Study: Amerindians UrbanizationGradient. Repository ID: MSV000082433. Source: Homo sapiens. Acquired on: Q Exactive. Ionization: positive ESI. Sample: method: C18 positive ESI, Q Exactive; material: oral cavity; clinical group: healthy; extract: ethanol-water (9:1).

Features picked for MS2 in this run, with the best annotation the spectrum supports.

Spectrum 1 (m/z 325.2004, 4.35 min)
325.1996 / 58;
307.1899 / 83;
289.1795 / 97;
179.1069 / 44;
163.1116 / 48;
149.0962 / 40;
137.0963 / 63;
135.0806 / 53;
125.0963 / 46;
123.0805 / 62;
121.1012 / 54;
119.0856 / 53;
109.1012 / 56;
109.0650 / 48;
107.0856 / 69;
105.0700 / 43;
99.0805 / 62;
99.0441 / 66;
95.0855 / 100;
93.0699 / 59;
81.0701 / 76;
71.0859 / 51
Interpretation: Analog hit: FA 18:2;O3 | [M+H-2H2O]+ | delta +31.9898 | +O2. Ion formula C18H29O5+. The scaffold is a hypothesis.
Assigned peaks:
  81.0701: C6H9+
  93.0699: C7H9+
  95.0855: C7H11+
  99.0441: C5H7O2+
  105.0700: C8H9+
  107.0856: C8H11+
  109.0650: C7H9O+
  109.1012: C8H13+
  119.0856: C9H11+
  137.0963: C9H13O+
  149.0962: C10H13O+
  163.1116: C11H15O+
  179.1069: C11H15O2+
  289.1795: C18H25O3+
  307.1899: C18H27O4+
  325.1996: C18H29O5+ (precursor)

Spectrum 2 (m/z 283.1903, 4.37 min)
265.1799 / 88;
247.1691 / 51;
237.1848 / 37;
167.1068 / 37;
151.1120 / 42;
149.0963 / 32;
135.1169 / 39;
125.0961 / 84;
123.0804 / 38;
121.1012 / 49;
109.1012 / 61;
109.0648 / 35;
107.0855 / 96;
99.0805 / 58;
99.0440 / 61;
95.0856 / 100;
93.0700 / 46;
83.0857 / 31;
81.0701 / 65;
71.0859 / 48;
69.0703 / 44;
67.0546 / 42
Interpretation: Ion formula C16H27O4+; adduct and structure open.
Assigned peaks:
  67.0546: C5H7+
  69.0703: C5H9+
  71.0859: C5H11+
  81.0701: C6H9+
  83.0857: C6H11+
  93.0700: C7H9+
  95.0856: C7H11+
  99.0440: C5H7O2+
  99.0805: C6H11O+
  107.0855: C8H11+
  109.0648: C7H9O+
  109.1012: C8H13+
  135.1169: C10H15+
  149.0963: C10H13O+
  151.1120: C10H15O+
  167.1068: C10H15O2+
  237.1848: C15H25O2+
  247.1691: C16H23O2+
  265.1799: C16H25O3+

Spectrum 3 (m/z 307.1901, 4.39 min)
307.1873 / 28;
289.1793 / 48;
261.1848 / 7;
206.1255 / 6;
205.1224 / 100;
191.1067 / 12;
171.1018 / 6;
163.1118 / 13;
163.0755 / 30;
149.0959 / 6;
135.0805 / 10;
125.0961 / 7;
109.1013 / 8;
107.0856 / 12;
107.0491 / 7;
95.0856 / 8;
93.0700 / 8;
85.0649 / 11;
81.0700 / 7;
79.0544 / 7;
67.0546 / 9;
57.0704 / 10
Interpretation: Ion formula C18H27O4+; adduct and structure open.
Assigned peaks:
  57.0704: C4H9+
  67.0546: C5H7+
  79.0544: C6H7+
  81.0700: C6H9+
  85.0649: C5H9O+
  93.0700: C7H9+
  95.0856: C7H11+
  107.0491: C7H7O+
  107.0856: C8H11+
  109.1013: C8H13+
  149.0959: C10H13O+
  163.0755: C10H11O2+
  163.1118: C11H15O+
  171.1018: C9H15O3+
  191.1067: C12H15O2+
  205.1224: C13H17O2+
  261.1848: C17H25O2+
  289.1793: C18H25O3+
  307.1873: C18H27O4+ (precursor)

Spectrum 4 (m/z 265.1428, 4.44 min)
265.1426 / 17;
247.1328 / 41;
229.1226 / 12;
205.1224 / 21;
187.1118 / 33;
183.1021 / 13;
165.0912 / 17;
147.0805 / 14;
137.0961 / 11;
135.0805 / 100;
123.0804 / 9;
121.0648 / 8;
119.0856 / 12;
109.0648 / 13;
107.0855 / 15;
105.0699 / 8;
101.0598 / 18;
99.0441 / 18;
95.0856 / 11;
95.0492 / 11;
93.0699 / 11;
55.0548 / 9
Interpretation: Ion formula C15H21O4+; adduct and structure open.
Assigned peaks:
  55.0548: C4H7+
  93.0699: C7H9+
  95.0492: C6H7O+
  95.0856: C7H11+
  99.0441: C5H7O2+
  101.0598: C5H9O2+
  105.0699: C8H9+
  107.0855: C8H11+
  109.0648: C7H9O+
  119.0856: C9H11+
  121.0648: C8H9O+
  137.0961: C9H13O+
  147.0805: C10H11O+
  165.0912: C10H13O2+
  183.1021: C10H15O3+
  187.1118: C13H15O+
  205.1224: C13H17O2+
  229.1226: C15H17O2+
  247.1328: C15H19O3+
  265.1426: C15H21O4+ (precursor)

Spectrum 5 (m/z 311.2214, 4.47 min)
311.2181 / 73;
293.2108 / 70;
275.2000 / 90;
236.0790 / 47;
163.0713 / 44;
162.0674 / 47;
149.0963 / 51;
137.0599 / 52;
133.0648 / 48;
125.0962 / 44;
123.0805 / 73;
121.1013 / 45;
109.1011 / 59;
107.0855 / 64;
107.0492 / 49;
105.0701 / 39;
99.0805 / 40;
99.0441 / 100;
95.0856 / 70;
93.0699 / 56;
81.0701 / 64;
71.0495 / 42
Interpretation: No annotation.

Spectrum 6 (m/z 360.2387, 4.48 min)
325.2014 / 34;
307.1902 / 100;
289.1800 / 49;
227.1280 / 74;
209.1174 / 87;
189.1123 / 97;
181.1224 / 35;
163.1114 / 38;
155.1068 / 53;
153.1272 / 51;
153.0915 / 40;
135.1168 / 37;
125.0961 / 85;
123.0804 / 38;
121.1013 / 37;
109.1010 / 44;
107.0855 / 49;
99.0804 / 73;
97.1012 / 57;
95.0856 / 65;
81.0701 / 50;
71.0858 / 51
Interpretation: Likely formula C18H30O6 ([M+NH4]+, ion C18H34NO6+).
Assigned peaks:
  71.0858: C5H11+
  81.0701: C6H9+
  95.0856: C7H11+
  97.1012: C7H13+
  99.0804: C6H11O+
  107.0855: C8H11+
  109.1010: C8H13+
  135.1168: C10H15+
  153.0915: C9H13O2+
  153.1272: C10H17O+
  155.1068: C9H15O2+
  163.1114: C11H15O+
  181.1224: C11H17O2+
  189.1123: C9H17O4+
  227.1280: C12H19O4+
  289.1800: C18H25O3+
  307.1902: C18H27O4+
  325.2014: C18H29O5+

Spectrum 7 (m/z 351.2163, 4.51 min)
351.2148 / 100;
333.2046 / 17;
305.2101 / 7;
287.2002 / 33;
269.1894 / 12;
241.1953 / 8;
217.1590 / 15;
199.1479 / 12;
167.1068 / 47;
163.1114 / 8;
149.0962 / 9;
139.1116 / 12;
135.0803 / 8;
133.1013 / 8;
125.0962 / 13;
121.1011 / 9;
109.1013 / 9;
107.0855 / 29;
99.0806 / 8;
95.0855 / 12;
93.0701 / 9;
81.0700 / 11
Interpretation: Ion formula C20H31O5+; adduct and structure open.
Assigned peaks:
  81.0700: C6H9+
  93.0701: C7H9+
  95.0855: C7H11+
  99.0806: C6H11O+
  107.0855: C8H11+
  109.1013: C8H13+
  139.1116: C9H15O+
  149.0962: C10H13O+
  163.1114: C11H15O+
  167.1068: C10H15O2+
  199.1479: C15H19+
  217.1590: C15H21O+
  241.1953: C18H25+
  269.1894: C19H25O+
  287.2002: C19H27O2+
  305.2101: C19H29O3+
  351.2148: C20H31O5+ (precursor)

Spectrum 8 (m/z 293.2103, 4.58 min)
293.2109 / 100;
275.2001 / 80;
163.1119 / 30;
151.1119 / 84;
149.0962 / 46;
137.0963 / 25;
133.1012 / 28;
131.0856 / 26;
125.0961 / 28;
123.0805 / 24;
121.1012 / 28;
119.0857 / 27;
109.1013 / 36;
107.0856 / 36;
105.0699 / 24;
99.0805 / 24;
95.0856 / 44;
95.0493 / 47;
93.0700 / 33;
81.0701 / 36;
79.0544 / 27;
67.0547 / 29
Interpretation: Ion formula C18H29O3+; adduct and structure open.
Assigned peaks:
  67.0547: C5H7+
  79.0544: C6H7+
  81.0701: C6H9+
  93.0700: C7H9+
  95.0493: C6H7O+
  95.0856: C7H11+
  99.0805: C6H11O+
  105.0699: C8H9+
  107.0856: C8H11+
  109.1013: C8H13+
  119.0857: C9H11+
  131.0856: C10H11+
  137.0963: C9H13O+
  149.0962: C10H13O+
  151.1119: C10H15O+
  163.1119: C11H15O+
  275.2001: C18H27O2+
  293.2109: C18H29O3+ (precursor)

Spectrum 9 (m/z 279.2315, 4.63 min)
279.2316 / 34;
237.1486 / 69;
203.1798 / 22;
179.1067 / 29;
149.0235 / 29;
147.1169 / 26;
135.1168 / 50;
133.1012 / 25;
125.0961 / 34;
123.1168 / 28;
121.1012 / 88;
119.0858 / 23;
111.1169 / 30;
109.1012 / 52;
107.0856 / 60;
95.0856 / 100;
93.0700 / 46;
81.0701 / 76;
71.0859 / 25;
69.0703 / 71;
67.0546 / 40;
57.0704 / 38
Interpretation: Ion formula C18H31O2+; adduct and structure open.
Assigned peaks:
  57.0704: C4H9+
  67.0546: C5H7+
  69.0703: C5H9+
  71.0859: C5H11+
  81.0701: C6H9+
  93.0700: C7H9+
  95.0856: C7H11+
  107.0856: C8H11+
  109.1012: C8H13+
  111.1169: C8H15+
  119.0858: C9H11+
  123.1168: C9H15+
  135.1168: C10H15+
  147.1169: C11H15+
  179.1067: C11H15O2+
  203.1798: C15H23+
  279.2316: C18H31O2+ (precursor)

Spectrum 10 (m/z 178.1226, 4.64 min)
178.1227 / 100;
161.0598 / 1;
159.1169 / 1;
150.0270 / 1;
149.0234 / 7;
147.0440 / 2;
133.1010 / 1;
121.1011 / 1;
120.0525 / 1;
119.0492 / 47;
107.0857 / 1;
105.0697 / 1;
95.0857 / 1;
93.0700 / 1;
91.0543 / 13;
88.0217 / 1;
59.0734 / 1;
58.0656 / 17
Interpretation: Ion formula C11H16NO+; adduct and structure open.
Assigned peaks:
  58.0656: C3H8N+
  91.0543: C7H7+
  119.0492: C8H7O+
  178.1227: C11H16NO+ (precursor)
Structure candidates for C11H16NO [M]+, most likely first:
  (3-formylphenyl)methyl-trimethylazanium, C[N+](C)(C)Cc1cccc(C=O)c1, p=0.30
  (2-formylphenyl)methyl-trimethylazanium, C[N+](C)(C)Cc1ccccc1C=O, p=0.27
  trimethyl(phenacyl)azanium, C[N+](C)(C)CC(=O)c1ccccc1, p=0.16
  (4-formylphenyl)methyl-trimethylazanium, C[N+](C)(C)Cc1ccc(C=O)cc1, p=0.04
  none of these, p=0.23

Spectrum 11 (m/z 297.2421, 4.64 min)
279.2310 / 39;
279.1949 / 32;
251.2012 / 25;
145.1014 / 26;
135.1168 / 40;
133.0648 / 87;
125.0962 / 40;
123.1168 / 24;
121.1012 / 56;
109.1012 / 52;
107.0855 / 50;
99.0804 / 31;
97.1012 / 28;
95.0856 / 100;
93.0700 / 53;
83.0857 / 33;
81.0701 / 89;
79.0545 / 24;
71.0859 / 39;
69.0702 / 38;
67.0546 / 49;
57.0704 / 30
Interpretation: Ion formula C18H33O3+; adduct and structure open.
Assigned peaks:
  57.0704: C4H9+
  67.0546: C5H7+
  69.0702: C5H9+
  71.0859: C5H11+
  79.0545: C6H7+
  81.0701: C6H9+
  83.0857: C6H11+
  93.0700: C7H9+
  95.0856: C7H11+
  97.1012: C7H13+
  99.0804: C6H11O+
  107.0855: C8H11+
  109.1012: C8H13+
  123.1168: C9H15+
  133.0648: C9H9O+
  135.1168: C10H15+
  145.1014: C11H13+
  251.2012: C16H27O2+
  279.2310: C18H31O2+

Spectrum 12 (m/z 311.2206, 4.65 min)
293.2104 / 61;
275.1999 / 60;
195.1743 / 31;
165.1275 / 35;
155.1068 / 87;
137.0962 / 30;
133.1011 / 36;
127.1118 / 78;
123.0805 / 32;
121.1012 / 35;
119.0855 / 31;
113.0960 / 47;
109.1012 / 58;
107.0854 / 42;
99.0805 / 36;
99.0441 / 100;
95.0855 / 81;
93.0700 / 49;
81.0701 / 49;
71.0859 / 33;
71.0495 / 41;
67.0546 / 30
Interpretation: Ion formula C18H31O4+; adduct and structure open.
Assigned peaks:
  67.0546: C5H7+
  71.0495: C4H7O+
  71.0859: C5H11+
  81.0701: C6H9+
  93.0700: C7H9+
  95.0855: C7H11+
  99.0441: C5H7O2+
  99.0805: C6H11O+
  107.0854: C8H11+
  109.1012: C8H13+
  113.0960: C7H13O+
  119.0855: C9H11+
  127.1118: C8H15O+
  137.0962: C9H13O+
  155.1068: C9H15O2+
  165.1275: C11H17O+
  195.1743: C13H23O+
  275.1999: C18H27O2+
  293.2104: C18H29O3+

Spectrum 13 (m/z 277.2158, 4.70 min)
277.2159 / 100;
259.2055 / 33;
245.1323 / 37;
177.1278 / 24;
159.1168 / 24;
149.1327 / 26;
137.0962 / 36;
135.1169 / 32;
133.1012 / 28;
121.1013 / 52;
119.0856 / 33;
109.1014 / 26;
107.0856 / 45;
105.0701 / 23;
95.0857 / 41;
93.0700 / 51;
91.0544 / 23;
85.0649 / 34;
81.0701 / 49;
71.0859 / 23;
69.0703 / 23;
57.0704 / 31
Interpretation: Ion formula C18H29O2+; adduct and structure open.
Assigned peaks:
  57.0704: C4H9+
  69.0703: C5H9+
  71.0859: C5H11+
  81.0701: C6H9+
  85.0649: C5H9O+
  91.0544: C7H7+
  93.0700: C7H9+
  95.0857: C7H11+
  105.0701: C8H9+
  107.0856: C8H11+
  109.1014: C8H13+
  119.0856: C9H11+
  135.1169: C10H15+
  137.0962: C9H13O+
  149.1327: C11H17+
  159.1168: C12H15+
  177.1278: C12H17O+
  259.2055: C18H27O+
  277.2159: C18H29O2+ (precursor)

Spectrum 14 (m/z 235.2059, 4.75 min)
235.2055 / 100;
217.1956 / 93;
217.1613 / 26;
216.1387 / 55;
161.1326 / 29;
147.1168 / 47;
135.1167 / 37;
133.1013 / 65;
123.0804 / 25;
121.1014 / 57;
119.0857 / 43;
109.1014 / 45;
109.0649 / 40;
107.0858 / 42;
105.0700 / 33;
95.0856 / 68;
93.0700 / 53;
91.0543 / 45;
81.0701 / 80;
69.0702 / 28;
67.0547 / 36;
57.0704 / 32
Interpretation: Ion formula C16H27O+; adduct and structure open.
Assigned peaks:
  57.0704: C4H9+
  67.0547: C5H7+
  69.0702: C5H9+
  81.0701: C6H9+
  91.0543: C7H7+
  93.0700: C7H9+
  95.0856: C7H11+
  105.0700: C8H9+
  107.0858: C8H11+
  109.0649: C7H9O+
  109.1014: C8H13+
  119.0857: C9H11+
  135.1167: C10H15+
  147.1168: C11H15+
  161.1326: C12H17+
  217.1956: C16H25+
  235.2055: C16H27O+ (precursor)

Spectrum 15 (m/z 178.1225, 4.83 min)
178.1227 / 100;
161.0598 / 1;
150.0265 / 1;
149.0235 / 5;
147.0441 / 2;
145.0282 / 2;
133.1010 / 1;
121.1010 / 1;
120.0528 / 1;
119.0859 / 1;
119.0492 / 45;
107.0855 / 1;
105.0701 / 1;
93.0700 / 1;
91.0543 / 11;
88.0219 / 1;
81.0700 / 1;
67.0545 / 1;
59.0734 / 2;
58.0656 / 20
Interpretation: Ion formula C11H16NO+; adduct and structure open.
Assigned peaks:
  58.0656: C3H8N+
  91.0543: C7H7+
  119.0492: C8H7O+
  178.1227: C11H16NO+ (precursor)
Structure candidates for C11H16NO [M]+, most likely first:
  (3-formylphenyl)methyl-trimethylazanium, C[N+](C)(C)Cc1cccc(C=O)c1, p=0.30
  (2-formylphenyl)methyl-trimethylazanium, C[N+](C)(C)Cc1ccccc1C=O, p=0.27
  trimethyl(phenacyl)azanium, C[N+](C)(C)CC(=O)c1ccccc1, p=0.16
  (4-formylphenyl)methyl-trimethylazanium, C[N+](C)(C)Cc1ccc(C=O)cc1, p=0.04
  none of these, p=0.23

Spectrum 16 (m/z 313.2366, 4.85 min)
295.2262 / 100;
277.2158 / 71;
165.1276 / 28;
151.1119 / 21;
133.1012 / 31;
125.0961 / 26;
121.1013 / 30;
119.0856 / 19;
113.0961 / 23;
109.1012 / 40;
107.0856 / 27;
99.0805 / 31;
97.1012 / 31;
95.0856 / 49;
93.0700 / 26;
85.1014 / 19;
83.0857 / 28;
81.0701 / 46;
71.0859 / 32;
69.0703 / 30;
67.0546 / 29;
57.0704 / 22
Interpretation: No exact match. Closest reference: FA 18:3;O ([M+H]+ 295.2268), shifted by +18.0106 (+H2O). Ion formula C18H33O4+. Probably water added: a hydrated form, or a less dehydrated ion of the same compound; the site is not known. The scaffold is a hypothesis.
Assigned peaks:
  57.0704: C4H9+
  67.0546: C5H7+
  69.0703: C5H9+
  71.0859: C5H11+
  81.0701: C6H9+
  83.0857: C6H11+
  85.1014: C6H13+
  93.0700: C7H9+
  95.0856: C7H11+
  97.1012: C7H13+
  99.0805: C6H11O+
  107.0856: C8H11+
  109.1012: C8H13+
  113.0961: C7H13O+
  119.0856: C9H11+
  151.1119: C10H15O+
  165.1276: C11H17O+
  277.2158: C18H29O2+
  295.2262: C18H31O3+

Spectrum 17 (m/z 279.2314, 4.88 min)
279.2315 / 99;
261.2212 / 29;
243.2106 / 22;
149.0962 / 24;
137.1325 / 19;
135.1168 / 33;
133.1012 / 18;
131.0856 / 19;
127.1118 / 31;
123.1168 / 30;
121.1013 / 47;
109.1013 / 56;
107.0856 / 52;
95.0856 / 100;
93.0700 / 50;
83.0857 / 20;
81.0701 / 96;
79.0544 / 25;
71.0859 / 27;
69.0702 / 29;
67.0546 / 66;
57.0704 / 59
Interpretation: Ion formula C18H31O2+; adduct and structure open.
Assigned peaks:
  57.0704: C4H9+
  67.0546: C5H7+
  69.0702: C5H9+
  71.0859: C5H11+
  79.0544: C6H7+
  81.0701: C6H9+
  83.0857: C6H11+
  93.0700: C7H9+
  95.0856: C7H11+
  107.0856: C8H11+
  109.1013: C8H13+
  123.1168: C9H15+
  127.1118: C8H15O+
  131.0856: C10H11+
  135.1168: C10H15+
  137.1325: C10H17+
  149.0962: C10H13O+
  243.2106: C18H27+
  261.2212: C18H29O+
  279.2315: C18H31O2+ (precursor)

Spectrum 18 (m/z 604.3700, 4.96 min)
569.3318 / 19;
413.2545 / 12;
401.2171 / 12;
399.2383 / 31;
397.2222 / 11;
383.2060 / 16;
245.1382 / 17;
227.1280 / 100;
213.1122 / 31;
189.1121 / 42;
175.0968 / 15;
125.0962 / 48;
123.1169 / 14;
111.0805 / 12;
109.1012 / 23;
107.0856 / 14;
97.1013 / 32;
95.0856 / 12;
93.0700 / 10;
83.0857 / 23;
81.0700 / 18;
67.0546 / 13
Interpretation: Likely formula C30H50O11 ([M+NH4]+, ion C30H54NO11+). Likely class: Glycerolipids.
Assigned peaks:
  67.0546: C5H7+
  81.0700: C6H9+
  83.0857: C6H11+
  93.0700: C7H9+
  95.0856: C7H11+
  97.1013: C7H13+
  107.0856: C8H11+
  109.1012: C8H13+
  111.0805: C7H11O+
  123.1169: C9H15+
  175.0968: C8H15O4+
  189.1121: C9H17O4+
  213.1122: C11H17O4+
  227.1280: C12H19O4+
  245.1382: C12H21O5+
  383.2060: C20H31O7+
  397.2222: C21H33O7+
  399.2383: C21H35O7+
  401.2171: C20H33O8+
  413.2545: C22H37O7+
  569.3318: C30H49O10+

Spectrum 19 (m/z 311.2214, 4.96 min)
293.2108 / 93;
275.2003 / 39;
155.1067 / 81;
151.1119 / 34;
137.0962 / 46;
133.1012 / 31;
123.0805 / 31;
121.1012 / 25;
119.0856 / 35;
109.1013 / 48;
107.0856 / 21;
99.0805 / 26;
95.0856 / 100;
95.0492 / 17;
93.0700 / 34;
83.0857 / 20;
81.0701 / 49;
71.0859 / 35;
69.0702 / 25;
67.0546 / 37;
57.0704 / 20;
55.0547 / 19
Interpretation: Ion formula C18H31O4+; adduct and structure open.
Assigned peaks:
  55.0547: C4H7+
  57.0704: C4H9+
  67.0546: C5H7+
  69.0702: C5H9+
  71.0859: C5H11+
  81.0701: C6H9+
  83.0857: C6H11+
  93.0700: C7H9+
  95.0492: C6H7O+
  95.0856: C7H11+
  99.0805: C6H11O+
  107.0856: C8H11+
  109.1013: C8H13+
  119.0856: C9H11+
  137.0962: C9H13O+
  151.1119: C10H15O+
  155.1067: C9H15O2+
  275.2003: C18H27O2+
  293.2108: C18H29O3+

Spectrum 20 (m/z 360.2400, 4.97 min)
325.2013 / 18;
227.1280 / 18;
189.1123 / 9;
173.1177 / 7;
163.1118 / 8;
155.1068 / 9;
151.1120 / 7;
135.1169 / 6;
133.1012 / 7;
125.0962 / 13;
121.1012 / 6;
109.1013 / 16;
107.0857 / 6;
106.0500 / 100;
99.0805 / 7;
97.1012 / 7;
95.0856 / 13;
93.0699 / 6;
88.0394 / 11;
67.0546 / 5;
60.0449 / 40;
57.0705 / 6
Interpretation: Tentative composition C18H34NO6+.
Assigned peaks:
  57.0705: C4H9+
  60.0449: C2H6NO+
  67.0546: C5H7+
  88.0394: C3H6NO2+
  93.0699: C7H9+
  95.0856: C7H11+
  97.1012: C7H13+
  99.0805: C6H11O+
  106.0500: C3H8NO3+
  107.0857: C8H11+
  109.1013: C8H13+
  135.1169: C10H15+
  151.1120: C10H15O+
  155.1068: C9H15O2+
  163.1118: C11H15O+
  173.1177: C9H17O3+
  189.1123: C9H17O4+
  227.1280: C12H19O4+
  325.2013: C18H29O5+

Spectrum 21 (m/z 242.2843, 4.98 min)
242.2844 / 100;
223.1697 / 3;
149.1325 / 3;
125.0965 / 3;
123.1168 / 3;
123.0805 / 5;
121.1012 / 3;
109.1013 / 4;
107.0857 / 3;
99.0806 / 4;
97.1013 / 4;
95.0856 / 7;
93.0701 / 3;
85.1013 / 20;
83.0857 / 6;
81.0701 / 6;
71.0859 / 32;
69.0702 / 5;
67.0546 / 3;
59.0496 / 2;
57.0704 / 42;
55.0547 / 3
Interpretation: Ion formula C16H36N+; adduct and structure open.
Assigned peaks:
  55.0547: C4H7+
  57.0704: C4H9+
  69.0702: C5H9+
  71.0859: C5H11+
  83.0857: C6H11+
  85.1013: C6H13+
  97.1013: C7H13+
  242.2844: C16H36N+ (precursor)

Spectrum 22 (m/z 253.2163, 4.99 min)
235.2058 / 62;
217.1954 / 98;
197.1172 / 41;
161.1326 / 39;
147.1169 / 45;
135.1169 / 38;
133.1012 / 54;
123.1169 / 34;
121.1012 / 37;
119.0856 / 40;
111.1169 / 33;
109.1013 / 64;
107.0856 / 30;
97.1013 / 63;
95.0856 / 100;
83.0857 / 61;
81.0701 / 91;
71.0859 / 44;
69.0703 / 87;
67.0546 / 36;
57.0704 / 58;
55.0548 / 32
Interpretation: Ion formula C16H29O2+; adduct and structure open. Likely class: Fatty Acyls.
Assigned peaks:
  55.0548: C4H7+
  57.0704: C4H9+
  67.0546: C5H7+
  69.0703: C5H9+
  71.0859: C5H11+
  81.0701: C6H9+
  83.0857: C6H11+
  95.0856: C7H11+
  97.1013: C7H13+
  107.0856: C8H11+
  109.1013: C8H13+
  111.1169: C8H15+
  119.0856: C9H11+
  123.1169: C9H15+
  135.1169: C10H15+
  217.1954: C16H25+
  235.2058: C16H27O+

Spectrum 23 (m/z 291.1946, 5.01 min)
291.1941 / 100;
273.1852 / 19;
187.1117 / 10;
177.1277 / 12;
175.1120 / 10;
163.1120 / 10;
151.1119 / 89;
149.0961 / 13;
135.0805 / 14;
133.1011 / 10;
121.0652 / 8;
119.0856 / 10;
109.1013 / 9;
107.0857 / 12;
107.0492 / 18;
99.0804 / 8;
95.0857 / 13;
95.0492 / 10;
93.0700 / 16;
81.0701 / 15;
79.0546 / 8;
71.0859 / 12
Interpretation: Ion formula C18H27O3+; adduct and structure open.
Assigned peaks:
  71.0859: C5H11+
  79.0546: C6H7+
  81.0701: C6H9+
  93.0700: C7H9+
  95.0492: C6H7O+
  95.0857: C7H11+
  99.0804: C6H11O+
  107.0492: C7H7O+
  107.0857: C8H11+
  109.1013: C8H13+
  119.0856: C9H11+
  121.0652: C8H9O+
  149.0961: C10H13O+
  151.1119: C10H15O+
  163.1120: C11H15O+
  175.1120: C12H15O+
  177.1277: C12H17O+
  187.1117: C13H15O+
  273.1852: C18H25O2+
  291.1941: C18H27O3+ (precursor)

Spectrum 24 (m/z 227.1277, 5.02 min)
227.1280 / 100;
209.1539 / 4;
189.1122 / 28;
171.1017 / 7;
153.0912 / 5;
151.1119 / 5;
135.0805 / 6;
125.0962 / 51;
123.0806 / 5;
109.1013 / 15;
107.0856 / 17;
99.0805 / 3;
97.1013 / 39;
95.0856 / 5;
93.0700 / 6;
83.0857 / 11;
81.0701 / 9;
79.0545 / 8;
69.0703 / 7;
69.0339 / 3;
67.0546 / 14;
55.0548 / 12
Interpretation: Ion formula C12H19O4+; adduct and structure open. Possibly formed in the source.
Assigned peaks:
  55.0548: C4H7+
  67.0546: C5H7+
  69.0339: C4H5O+
  69.0703: C5H9+
  79.0545: C6H7+
  81.0701: C6H9+
  83.0857: C6H11+
  93.0700: C7H9+
  95.0856: C7H11+
  97.1013: C7H13+
  99.0805: C6H11O+
  107.0856: C8H11+
  109.1013: C8H13+
  151.1119: C10H15O+
  153.0912: C9H13O2+
  171.1017: C9H15O3+
  189.1122: C9H17O4+
  227.1280: C12H19O4+ (precursor)

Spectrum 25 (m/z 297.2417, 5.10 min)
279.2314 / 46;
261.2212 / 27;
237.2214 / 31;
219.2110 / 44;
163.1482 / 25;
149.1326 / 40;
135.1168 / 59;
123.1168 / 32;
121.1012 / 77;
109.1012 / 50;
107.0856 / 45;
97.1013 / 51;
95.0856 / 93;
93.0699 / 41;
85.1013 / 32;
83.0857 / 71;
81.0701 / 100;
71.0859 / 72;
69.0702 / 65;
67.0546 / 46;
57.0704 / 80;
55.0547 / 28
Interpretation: Ion formula C18H33O3+; adduct and structure open.
Assigned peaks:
  55.0547: C4H7+
  57.0704: C4H9+
  67.0546: C5H7+
  69.0702: C5H9+
  71.0859: C5H11+
  81.0701: C6H9+
  83.0857: C6H11+
  85.1013: C6H13+
  93.0699: C7H9+
  95.0856: C7H11+
  97.1013: C7H13+
  107.0856: C8H11+
  109.1012: C8H13+
  123.1168: C9H15+
  135.1168: C10H15+
  149.1326: C11H17+
  163.1482: C12H19+
  219.2110: C16H27+
  237.2214: C16H29O+
  261.2212: C18H29O+
  279.2314: C18H31O2+
